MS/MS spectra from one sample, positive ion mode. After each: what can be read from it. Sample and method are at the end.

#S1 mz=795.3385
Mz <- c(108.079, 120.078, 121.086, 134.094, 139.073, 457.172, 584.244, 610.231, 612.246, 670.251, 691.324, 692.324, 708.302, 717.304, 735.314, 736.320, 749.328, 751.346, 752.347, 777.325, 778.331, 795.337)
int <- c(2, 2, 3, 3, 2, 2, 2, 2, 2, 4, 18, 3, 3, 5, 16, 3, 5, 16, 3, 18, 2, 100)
label <- c("C7H10N+", NA, "C5H13O3+", NA, NA, NA, NA, "C38H32N3O5+", "C38H34N3O5+", "C40H36N3O7+", NA, NA, "C44H42N3O6+ (C3H5NO2 lost)", "C45H41N4O5+ (C2H6O3 lost)", "C45H43N4O6+ (C2H4O2 lost)", NA, "C46H45N4O6+ (CH2O2 lost)", "C46H47N4O6+ (CO2 lost)", NA, "C47H45N4O7+ (H2O lost)", NA, "C47H47N4O8+ (precursor)")
Annotation: [M+H]+, C47H46N4O8, CC=C1CN2CCC34c5ccccc5N5C(C(=O)OC)C1CC2C53Oc1c4cc2c(c1O)C(=O)OC13C4CC5C(=CC)CN4CCC21c1ccccc1N3C5C(=O)OC, Bipleiophylline [level 2] Isomers are not excluded.

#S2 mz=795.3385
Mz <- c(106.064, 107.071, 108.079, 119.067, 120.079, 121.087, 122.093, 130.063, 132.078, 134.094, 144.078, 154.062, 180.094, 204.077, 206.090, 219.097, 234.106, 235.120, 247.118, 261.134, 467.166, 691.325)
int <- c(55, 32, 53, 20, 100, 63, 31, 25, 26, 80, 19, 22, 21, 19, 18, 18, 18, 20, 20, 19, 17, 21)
label <- c("C7H8N+", "C4H11O3+", "C7H10N+", NA, NA, "C5H13O3+", "C3H12N3O2+", NA, "C4H10N3O2+", NA, NA, NA, NA, "C10H10N3O2+", NA, "C8H15N2O5+", NA, NA, NA, NA, NA, NA)
Annotation: Neutral formula C47H46N4O8 ([M+H]+); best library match Bipleiophylline, SMILES CC=C1CN2CCC34c5ccccc5N5C(C(=O)OC)C1CC2C53Oc1c4cc2c(c1O)C(=O)OC13C4CC5C(=CC)CN4CCC21c1ccccc1N3C5C(=O)OC.

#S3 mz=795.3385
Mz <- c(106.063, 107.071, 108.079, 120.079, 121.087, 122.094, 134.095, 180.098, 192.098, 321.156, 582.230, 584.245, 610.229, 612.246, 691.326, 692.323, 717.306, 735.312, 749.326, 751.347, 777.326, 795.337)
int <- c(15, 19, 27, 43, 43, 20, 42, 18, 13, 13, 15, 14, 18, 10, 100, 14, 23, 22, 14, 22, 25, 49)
label <- c(NA, "C4H11O3+", NA, "C8H10N+", "C5H13O3+", NA, "C9H12N+", "C5H14N3O4+", "C6H14N3O4+", NA, "C38H32NO5+", "C38H34NO5+", "C38H32N3O5+", "C38H34N3O5+", NA, NA, "C45H41N4O5+ (C2H6O3 lost)", "C45H43N4O6+ (C2H4O2 lost)", NA, "C46H47N4O6+ (CO2 lost)", "C47H45N4O7+ (H2O lost)", "C47H47N4O8+ (precursor)")
Annotation: C47H46N4O8, seen as [M+H]+. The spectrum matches Bipleiophylline, CC=C1CN2CCC34c5ccccc5N5C(C(=O)OC)C1CC2C53Oc1c4cc2c(c1O)C(=O)OC13C4CC5C(=CC)CN4CCC21c1ccccc1N3C5C(=O)OC (MSI level 2). Stereochemistry is not determined.

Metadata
Run details: extract: methanol; method: LC-ESI-QTOF positive mode, C18, MS/MS 30/50/70 eV; material: pure compound standard: Bipleiophylline; run type: standard
Dataset: MetaboLights MTBLS142 - GNPS Collected tandem mass spectrometry data on monoterpene indole alkaloids from natural product chemistry research
Keywords: GNPS Metabolomics MetaboLights
